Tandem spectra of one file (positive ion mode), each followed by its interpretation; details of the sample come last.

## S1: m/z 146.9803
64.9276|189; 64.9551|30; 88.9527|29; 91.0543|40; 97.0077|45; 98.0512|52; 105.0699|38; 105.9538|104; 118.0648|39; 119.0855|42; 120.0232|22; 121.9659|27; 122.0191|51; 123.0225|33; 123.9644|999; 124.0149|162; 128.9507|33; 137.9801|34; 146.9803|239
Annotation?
No confident match or formula. Observed at 3.1 min.

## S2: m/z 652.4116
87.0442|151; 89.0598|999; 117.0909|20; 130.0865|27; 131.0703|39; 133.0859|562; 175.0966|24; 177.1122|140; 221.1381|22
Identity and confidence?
Tentative: HO-PEG14-OH (C28H58O15, [M+NH4]+), OCCOCCOCCOCCOCCOCCOCCOCCOCCOCCOCCOCCOCCOCCO, or a close isomer. Observed at 3.1 min.
Fragment ions: m/z 87.0442 C4H7O2+; m/z 89.0598 C4H9O2+; m/z 117.0909 C6H13O2+; m/z 131.0703 C6H11O3+; m/z 133.0859 C6H13O3+; m/z 175.0966 C8H15O4+; m/z 177.1122 C8H17O4+; m/z 221.1381 C10H21O5+

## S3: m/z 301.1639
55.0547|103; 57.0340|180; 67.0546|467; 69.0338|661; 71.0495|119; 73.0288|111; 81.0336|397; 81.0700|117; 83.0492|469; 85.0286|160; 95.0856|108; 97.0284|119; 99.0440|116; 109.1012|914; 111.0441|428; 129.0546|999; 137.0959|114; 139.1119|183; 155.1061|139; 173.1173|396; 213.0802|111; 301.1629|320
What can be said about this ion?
Composition C15H25O6+; not identified further. Confidence 0.97. Observed at 3.2 min.
Fragment ions: m/z 55.0547 C4H7+; m/z 57.0340 C3H5O+; m/z 67.0546 C5H7+; m/z 69.0338 C4H5O+; m/z 71.0495 C4H7O+; m/z 73.0288 C3H5O2+; m/z 81.0336 C5H5O+; m/z 81.0700 C6H9+; m/z 83.0492 C5H7O+; m/z 85.0286 C4H5O2+; m/z 95.0856 C7H11+; m/z 97.0284 C5H5O2+; m/z 99.0440 C5H7O2+; m/z 109.1012 C8H13+ loss of C7H12O6; m/z 111.0441 C6H7O2+ loss of C9H18O4; m/z 129.0546 C6H9O3+ loss of C9H16O3; m/z 137.0959 C9H13O+ loss of C6H12O5; m/z 139.1119 C9H15O+ loss of C6H10O5; m/z 155.1061 C9H15O2+ loss of C6H10O4; m/z 173.1173 C9H17O3+ loss of C6H8O3; m/z 301.1629 precursor

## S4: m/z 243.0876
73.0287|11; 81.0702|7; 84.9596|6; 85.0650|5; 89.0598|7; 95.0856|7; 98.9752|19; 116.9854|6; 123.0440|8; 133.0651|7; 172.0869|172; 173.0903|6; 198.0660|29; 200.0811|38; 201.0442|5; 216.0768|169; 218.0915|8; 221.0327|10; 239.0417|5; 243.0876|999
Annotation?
[M+H]+ of C12H10N4O2: lumichrome, Cc1cc2nc3[nH]c(=O)[nH]c(=O)c3nc2cc1C. Likely class: Pteridines and derivatives. Confidence 0.93. Observed at 3.2 min.
Fragment ions: m/z 73.0287 C3H5O2+ loss of C9H6N4; m/z 123.0440 C7H7O2+ loss of C5H4N4; m/z 172.0869 C10H10N3+ loss of C2HNO2; m/z 198.0660 C11H8N3O+ loss of CH3NO; m/z 200.0811 C11H10N3O+ loss of HNCO; m/z 216.0768 C11H10N3O2+ loss of HCN; m/z 243.0876 precursor
Ranked candidates for C12H10N4O2 [M+H]+: lumichrome, Cc1cc2nc3[nH]c(=O)[nH]c(=O)c3nc2cc1C 0.93; not listed 0.07

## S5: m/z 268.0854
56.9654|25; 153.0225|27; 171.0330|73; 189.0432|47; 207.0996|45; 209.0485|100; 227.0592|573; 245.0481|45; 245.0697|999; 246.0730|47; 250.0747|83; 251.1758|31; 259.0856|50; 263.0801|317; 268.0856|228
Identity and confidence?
Unknown. Observed at 3.3 min.

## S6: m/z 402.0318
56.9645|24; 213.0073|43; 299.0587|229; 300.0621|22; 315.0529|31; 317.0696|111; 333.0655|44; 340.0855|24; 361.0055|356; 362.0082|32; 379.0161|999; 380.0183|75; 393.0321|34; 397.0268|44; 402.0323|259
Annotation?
Not annotated. Observed at 3.4 min.

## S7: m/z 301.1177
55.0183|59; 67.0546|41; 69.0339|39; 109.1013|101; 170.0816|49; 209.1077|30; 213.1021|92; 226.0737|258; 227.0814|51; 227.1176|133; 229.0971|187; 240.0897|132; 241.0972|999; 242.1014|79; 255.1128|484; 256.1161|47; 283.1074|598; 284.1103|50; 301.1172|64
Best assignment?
C16H17N2O4+; most likely C16H16N2O4 as [M+H]+. No structure assigned. Confidence 0.91. Observed at 3.6 min.
Fragment ions: m/z 55.0183 C3H3O+; m/z 67.0546 C5H7+; m/z 109.1013 C8H13+ loss of C8H4N2O4; m/z 170.0816 C8H12NO3+ loss of C8H5NO; m/z 213.1021 C13H13N2O+ loss of C3H4O3; m/z 226.0737 C13H10N2O2+•; m/z 227.0814 C13H11N2O2+ loss of C3H6O2; m/z 227.1176 C14H15N2O+ loss of C2H2O3; m/z 229.0971 C13H13N2O2+ loss of C3H4O2; m/z 240.0897 C14H12N2O2+•; m/z 241.0972 C14H13N2O2+ loss of C2H4O2; m/z 255.1128 C15H15N2O2+ loss of CH2O2; m/z 283.1074 C16H15N2O3+ loss of H2O; m/z 301.1172 precursor
Ranked candidates for C16H16N2O4 [M+H]+: C=CC1=C(C)C(=CC2=NC(=O)C(CCC(=O)O)=C2C)NC1=O 0.16; not listed 0.84

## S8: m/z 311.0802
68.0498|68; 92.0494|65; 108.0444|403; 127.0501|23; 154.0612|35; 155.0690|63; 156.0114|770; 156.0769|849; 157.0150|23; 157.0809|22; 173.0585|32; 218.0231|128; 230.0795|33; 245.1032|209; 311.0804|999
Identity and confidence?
[M+H]+ of Sulfadimethoxine (C12H14N4O4S); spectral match. COc1cc(NS(=O)(=O)c2ccc(N)cc2)nc(OC)n1. Compound class: Benzene and substituted derivatives. Observed at 3.6 min.
Fragment ions: m/z 92.0494 C6H6N+ (piece *c1ccc(N)cc1); m/z 108.0444 C6H6NO+; m/z 127.0501 C5H7N2O2+ loss of C7H8N2O2S; m/z 154.0612 C6H8N3O2+ (piece *Nc1cc(OC)nc(OC)n1); m/z 156.0114 C6H6NO2S+ (piece *S(=O)(=O)c1ccc(N)cc1); m/z 156.0769 C6H10N3O2+ (piece *Nc1cc(OC)nc(OC)n1); m/z 218.0231 C6H8N3O4S+ (piece *S(=O)(=O)Nc1cc(OC)nc(OC)n1); m/z 245.1032 C12H13N4O2+ loss of H2O2S; m/z 311.0804 precursor

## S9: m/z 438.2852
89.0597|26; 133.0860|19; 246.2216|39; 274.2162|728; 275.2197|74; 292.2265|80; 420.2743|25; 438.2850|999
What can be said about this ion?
Tentative composition C24H40NO6+. Confidence 0.57. Observed at 3.9 min.
Fragment ions: m/z 246.2216 C17H28N+ loss of C7H12O6; m/z 274.2162 C18H28NO+ loss of C6H12O5; m/z 292.2265 C18H30NO2+ loss of C6H10O4; m/z 438.2850 precursor

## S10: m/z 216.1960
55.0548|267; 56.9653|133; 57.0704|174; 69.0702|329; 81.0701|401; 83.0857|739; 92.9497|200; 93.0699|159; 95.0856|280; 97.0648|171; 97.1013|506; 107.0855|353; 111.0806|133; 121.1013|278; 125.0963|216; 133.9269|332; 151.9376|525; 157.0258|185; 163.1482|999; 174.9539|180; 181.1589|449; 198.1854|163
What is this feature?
Composition C12H26NO2+; not identified further. Confidence 1.00. Observed at 4.0 min.
Fragment ions: m/z 55.0548 C4H7+ loss of C8H19NO2; m/z 57.0704 C4H9+ loss of C8H17NO2; m/z 69.0702 C5H9+ loss of C7H17NO2; m/z 81.0701 C6H9+ loss of C6H17NO2; m/z 83.0857 C6H11+ loss of C6H15NO2; m/z 93.0699 C7H9+ loss of C5H17NO2; m/z 95.0856 C7H11+ loss of C5H15NO2; m/z 97.0648 C6H9O+ loss of C6H17NO; m/z 97.1013 C7H13+ loss of C5H13NO2; m/z 107.0855 C8H11+ loss of C4H15NO2; m/z 111.0806 C7H11O+ loss of C5H15NO; m/z 121.1013 C9H13+ loss of C3H13NO2; m/z 163.1482 C12H19+ loss of 2 H2O + NH3; m/z 181.1589 C12H21O+ loss of H2O + NH3; m/z 198.1854 C12H24NO+ loss of H2O

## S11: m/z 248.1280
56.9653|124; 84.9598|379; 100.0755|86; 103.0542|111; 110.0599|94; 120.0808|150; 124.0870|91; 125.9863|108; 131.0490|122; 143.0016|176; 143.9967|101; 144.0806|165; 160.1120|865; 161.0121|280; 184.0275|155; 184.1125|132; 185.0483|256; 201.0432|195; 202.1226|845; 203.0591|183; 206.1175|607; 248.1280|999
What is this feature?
C14H18NO3+; most likely C14H17NO3 as [M+H]+. No structure assigned. Likely class: Carboxylic acids and derivatives. Confidence 0.92. Observed at 4.0 min.
Fragment ions: m/z 100.0755 C5H10NO+ loss of C9H8O2; m/z 103.0542 C8H7+ loss of C6H11NO3; m/z 110.0599 C6H8NO+ loss of C8H10O2; m/z 120.0808 C8H10N+ loss of C6H8O3; m/z 131.0490 C9H7O+ loss of C5H11NO2; m/z 144.0806 C10H10N+ loss of C4H8O3; m/z 160.1120 C11H14N+ loss of C3H4O3; m/z 184.1125 C13H14N+ loss of CH2O2 + H2O; m/z 202.1226 C13H16NO+ loss of CH2O2; m/z 206.1175 C12H16NO2+ loss of C2H2O; m/z 248.1280 precursor
Ranked candidates for C14H17NO3 [M+H]+: 2-(4-oxopent-2-en-2-ylamino)-3-phenylpropanoic acid, CC(=O)C=C(C)NC(Cc1ccccc1)C(=O)O 0.44; not listed 0.56

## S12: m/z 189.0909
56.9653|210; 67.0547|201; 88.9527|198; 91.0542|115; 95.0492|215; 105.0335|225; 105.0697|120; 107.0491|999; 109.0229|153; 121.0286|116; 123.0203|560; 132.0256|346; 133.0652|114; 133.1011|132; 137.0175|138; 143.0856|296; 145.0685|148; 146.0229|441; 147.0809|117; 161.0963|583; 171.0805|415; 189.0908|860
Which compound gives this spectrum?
Composition C12H13O2+; not identified further. Confidence 1.00. Observed at 4.0 min.
Fragment ions: m/z 67.0547 C5H7+ loss of C7H6O2; m/z 91.0542 C7H7+ loss of C5H6O2; m/z 95.0492 C6H7O+ loss of C6H6O; m/z 105.0335 C7H5O+ loss of C5H8O; m/z 105.0697 C8H9+ loss of C4H4O2; m/z 107.0491 C7H7O+ loss of C5H6O; m/z 121.0286 C7H5O2+ loss of C5H8; m/z 133.0652 C9H9O+ loss of C3H4O; m/z 133.1011 C10H13+ loss of C2O2; m/z 143.0856 C11H11+ loss of CH2O2; m/z 147.0809 C10H11O+ loss of C2H2O; m/z 161.0963 C11H13O+ loss of CO; m/z 171.0805 C12H11O+ loss of H2O; m/z 189.0908 precursor

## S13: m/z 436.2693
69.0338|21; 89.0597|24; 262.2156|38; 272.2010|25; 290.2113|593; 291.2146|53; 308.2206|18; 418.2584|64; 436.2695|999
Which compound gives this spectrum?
Composition C24H38NO6+; not identified further. Confidence 0.91. Observed at 4.0 min.
Fragment ions: m/z 262.2156 C17H28NO+ loss of C7H10O5; m/z 272.2010 C18H26NO+ loss of C6H12O5; m/z 290.2113 C18H28NO2+ loss of C6H10O4; m/z 418.2584 C24H36NO5+ loss of H2O; m/z 436.2695 precursor

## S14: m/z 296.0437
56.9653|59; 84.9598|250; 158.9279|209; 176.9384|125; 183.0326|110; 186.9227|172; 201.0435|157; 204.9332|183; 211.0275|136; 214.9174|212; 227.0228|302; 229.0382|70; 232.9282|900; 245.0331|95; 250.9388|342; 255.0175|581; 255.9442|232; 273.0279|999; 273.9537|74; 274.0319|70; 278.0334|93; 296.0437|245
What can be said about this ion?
Unknown. Observed at 4.0 min.

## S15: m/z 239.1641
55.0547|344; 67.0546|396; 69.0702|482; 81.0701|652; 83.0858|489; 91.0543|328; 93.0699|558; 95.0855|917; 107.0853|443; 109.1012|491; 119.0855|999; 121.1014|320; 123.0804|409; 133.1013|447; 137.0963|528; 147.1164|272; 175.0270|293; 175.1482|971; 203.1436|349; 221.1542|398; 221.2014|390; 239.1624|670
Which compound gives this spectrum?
Composition C14H23O3+; not identified further. Confidence 1.00. Observed at 4.1 min.
Fragment ions: m/z 55.0547 C4H7+ loss of C10H16O3; m/z 67.0546 C5H7+ loss of C9H16O3; m/z 69.0702 C5H9+ loss of C9H14O3; m/z 81.0701 C6H9+ loss of C8H14O3; m/z 83.0858 C6H11+ loss of C8H12O3; m/z 91.0543 C7H7+ loss of C7H16O3; m/z 93.0699 C7H9+ loss of C7H14O3; m/z 95.0855 C7H11+ loss of C7H12O3; m/z 107.0853 C8H11+ loss of C6H12O3; m/z 109.1012 C8H13+ loss of C6H10O3; m/z 119.0855 C9H11+ loss of C5H12O3; m/z 121.1014 C9H13+ loss of C5H10O3; m/z 123.0804 C8H11O+ loss of C6H12O2; m/z 133.1013 C10H13+ loss of C4H10O3; m/z 137.0963 C9H13O+ loss of C5H10O2; m/z 147.1164 C11H15+ loss of C3H8O3; m/z 175.1482 C13H19+ loss of CH2O2 + H2O; m/z 203.1436 C14H19O+ loss of 2 H2O; m/z 221.1542 C14H21O2+ loss of H2O; m/z 239.1624 precursor

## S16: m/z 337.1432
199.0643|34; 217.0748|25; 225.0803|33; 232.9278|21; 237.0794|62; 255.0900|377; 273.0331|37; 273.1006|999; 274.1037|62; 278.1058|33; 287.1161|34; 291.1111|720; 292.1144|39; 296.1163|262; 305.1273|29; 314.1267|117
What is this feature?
Unassigned. Observed at 4.1 min.

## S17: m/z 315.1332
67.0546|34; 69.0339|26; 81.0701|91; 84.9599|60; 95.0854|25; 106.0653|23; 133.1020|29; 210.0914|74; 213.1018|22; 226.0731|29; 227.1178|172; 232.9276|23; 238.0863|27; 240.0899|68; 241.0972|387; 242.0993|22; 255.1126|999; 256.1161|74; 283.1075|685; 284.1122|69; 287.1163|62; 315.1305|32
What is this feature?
C17H19N2O4+; most likely C17H18N2O4 as [M+H]+. No structure assigned. Confidence 0.81. Observed at 4.2 min.
Fragment ions: m/z 81.0701 C6H9+; m/z 210.0914 C14H12NO+ loss of C3H7NO3; m/z 227.1178 C14H15N2O+ loss of C3H4O3; m/z 241.0972 C14H13N2O2+ loss of C3H6O2; m/z 255.1126 C15H15N2O2+ loss of C2H4O2; m/z 283.1075 C16H15N2O3+ loss of CH4O; m/z 315.1305 precursor

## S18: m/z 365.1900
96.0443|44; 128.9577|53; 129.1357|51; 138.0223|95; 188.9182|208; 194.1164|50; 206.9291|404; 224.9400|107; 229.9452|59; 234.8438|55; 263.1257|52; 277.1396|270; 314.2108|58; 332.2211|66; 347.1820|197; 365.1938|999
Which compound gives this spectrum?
Unknown. Observed at 4.2 min.

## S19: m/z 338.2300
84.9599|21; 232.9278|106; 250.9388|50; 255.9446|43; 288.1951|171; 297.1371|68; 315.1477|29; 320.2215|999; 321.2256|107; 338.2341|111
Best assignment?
Not annotated. Observed at 4.2 min.

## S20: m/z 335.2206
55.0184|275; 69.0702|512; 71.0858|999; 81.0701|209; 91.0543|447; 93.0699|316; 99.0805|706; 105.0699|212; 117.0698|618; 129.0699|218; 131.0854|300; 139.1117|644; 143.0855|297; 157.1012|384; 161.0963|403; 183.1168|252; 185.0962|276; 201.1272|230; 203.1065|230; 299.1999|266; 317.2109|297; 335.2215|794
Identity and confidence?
Composition C20H31O4+; not identified further. Confidence 1.00. Observed at 4.3 min.
Fragment ions: m/z 55.0184 C3H3O+; m/z 69.0702 C5H9+; m/z 71.0858 C5H11+; m/z 81.0701 C6H9+; m/z 91.0543 C7H7+; m/z 93.0699 C7H9+; m/z 99.0805 C6H11O+; m/z 105.0699 C8H9+; m/z 117.0698 C9H9+; m/z 129.0699 C10H9+; m/z 131.0854 C10H11+; m/z 139.1117 C9H15O+ loss of C11H16O3; m/z 143.0855 C11H11+ loss of C9H20O4; m/z 157.1012 C12H13+ loss of C8H18O4; m/z 161.0963 C11H13O+ loss of C9H18O3; m/z 183.1168 C14H15+ loss of C6H16O4; m/z 201.1272 C14H17O+ loss of C6H14O3; m/z 203.1065 C13H15O2+ loss of C7H16O2; m/z 299.1999 C20H27O2+ loss of 2 H2O; m/z 317.2109 C20H29O3+ loss of H2O; m/z 335.2215 precursor

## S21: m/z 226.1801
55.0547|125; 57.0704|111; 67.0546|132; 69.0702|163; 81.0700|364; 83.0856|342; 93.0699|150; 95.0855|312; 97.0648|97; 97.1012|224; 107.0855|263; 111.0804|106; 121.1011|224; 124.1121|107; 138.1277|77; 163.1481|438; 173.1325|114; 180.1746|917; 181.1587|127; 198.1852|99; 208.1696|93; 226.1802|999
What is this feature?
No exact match. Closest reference: FA 13:1;O2 ([M+H-H2O]+ 227.1642), shifted by -0.9840 (+HN -O). That gives C13H24NO2+. Likely change: O replaced by NH (such as acid to amide). Treat the relationship as a lead only. Observed at 4.3 min.
Fragment ions: m/z 55.0547 C4H7+ loss of C9H17NO2; m/z 57.0704 C4H9+ loss of C9H15NO2; m/z 67.0546 C5H7+ loss of C8H17NO2; m/z 69.0702 C5H9+ loss of C8H15NO2; m/z 81.0700 C6H9+ loss of C7H15NO2; m/z 83.0856 C6H11+ loss of C7H13NO2; m/z 93.0699 C7H9+ loss of C6H15NO2; m/z 95.0855 C7H11+ loss of C6H13NO2; m/z 97.0648 C6H9O+ loss of C7H15NO; m/z 97.1012 C7H13+ loss of C6H11NO2; m/z 107.0855 C8H11+ loss of C5H13NO2; m/z 111.0804 C7H11O+ loss of C6H13NO; m/z 121.1011 C9H13+ loss of C4H11NO2; m/z 124.1121 C8H14N+ loss of C5H10O2; m/z 138.1277 C9H16N+ loss of C4H8O2; m/z 163.1481 C12H19+ loss of CH5NO2; m/z 180.1746 C12H22N+ loss of CH2O2; m/z 181.1587 C12H21O+ loss of CH3NO; m/z 226.1802 precursor

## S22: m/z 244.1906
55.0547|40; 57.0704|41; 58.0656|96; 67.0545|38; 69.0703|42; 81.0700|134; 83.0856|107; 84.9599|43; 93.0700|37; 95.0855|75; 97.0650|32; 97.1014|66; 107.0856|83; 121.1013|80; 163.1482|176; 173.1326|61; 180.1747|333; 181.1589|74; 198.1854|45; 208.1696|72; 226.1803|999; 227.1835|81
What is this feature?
C13H26NO3+; most likely C13H25NO3 as [M+H]+. No structure assigned. Likely class: Fatty Acyls. Confidence 0.98. Observed at 4.3 min.
Fragment ions: m/z 55.0547 C4H7+ loss of C9H19NO3; m/z 57.0704 C4H9+ loss of C9H17NO3; m/z 58.0656 C3H8N+ loss of C10H18O3; m/z 69.0703 C5H9+ loss of C8H17NO3; m/z 81.0700 C6H9+ loss of C7H17NO3; m/z 83.0856 C6H11+ loss of C7H15NO3; m/z 95.0855 C7H11+ loss of C6H15NO3; m/z 97.1014 C7H13+ loss of C6H13NO3; m/z 107.0856 C8H11+ loss of C5H15NO3; m/z 121.1013 C9H13+ loss of C4H13NO3; m/z 163.1482 C12H19+ loss of CH7NO3; m/z 173.1326 C13H17+ loss of H9NO3; m/z 180.1747 C12H22N+ loss of CH2O2 + H2O; m/z 181.1589 C12H21O+ loss of CH5NO2; m/z 198.1854 C12H24NO+ loss of CH2O2; m/z 208.1696 C13H22NO+ loss of 2 H2O; m/z 226.1803 C13H24NO2+ loss of H2O
Ranked candidates for C13H25NO3 [M+H]+: 13-amino-13-oxotridecanoic acid, NC(=O)CCCCCCCCCCCC(=O)O (in silico) 0.21; not listed 0.79

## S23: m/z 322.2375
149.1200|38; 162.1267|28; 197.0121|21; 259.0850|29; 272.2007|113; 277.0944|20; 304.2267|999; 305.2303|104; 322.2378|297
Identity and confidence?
C19H32NO3+; most likely C19H31NO3 as [M+H]+. No structure assigned. Confidence 0.99. Observed at 4.4 min.
Fragment ions: m/z 272.2007 C18H26NO+ loss of CH6O2; m/z 304.2267 C19H30NO2+ loss of H2O; m/z 322.2378 precursor

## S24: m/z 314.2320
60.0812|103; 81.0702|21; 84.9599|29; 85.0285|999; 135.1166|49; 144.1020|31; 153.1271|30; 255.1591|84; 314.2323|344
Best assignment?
CAR 10:1, C17H32NO4, [M]+ (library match). The chain is known only by its carbons and double bonds. Belongs to acylcarnitine. Observed at 4.4 min.
Fragment ions: m/z 60.0812 C3H10N+; m/z 85.0285 C4H5O2+; m/z 135.1166 C10H15+ loss of C7H17NO4; m/z 153.1271 C10H17O+ loss of C7H15NO3; m/z 255.1591 C14H23O4+ loss of C3H9N; m/z 314.2323 precursor

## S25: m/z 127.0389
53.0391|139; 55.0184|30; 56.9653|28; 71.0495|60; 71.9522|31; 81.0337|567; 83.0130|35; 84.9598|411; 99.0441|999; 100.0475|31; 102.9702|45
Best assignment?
Composition C6H7O3+; not identified further. Confidence 1.00. Observed at 4.4 min.
Fragment ions: m/z 53.0391 C4H5+ loss of C2H2O3; m/z 71.0495 C4H7O+ loss of C2O2; m/z 81.0337 C5H5O+ loss of CH2O2; m/z 99.0441 C5H7O2+ loss of CO

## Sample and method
Species: Mus musculus
Mass spectrometer: Q Exactive
Study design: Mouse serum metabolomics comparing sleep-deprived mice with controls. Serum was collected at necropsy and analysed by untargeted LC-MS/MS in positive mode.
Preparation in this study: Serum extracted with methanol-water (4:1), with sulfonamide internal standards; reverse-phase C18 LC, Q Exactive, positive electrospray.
Extract: methanol-water (4:1)
Material: serum
Method: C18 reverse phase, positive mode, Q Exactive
Treatment: control (no sleep deprivation)
Strain: C57BL/6N
Health: healthy
Study: ONR Primary - plasma
Tags: sleep, GNPS, plasma, metabolomics
MassIVE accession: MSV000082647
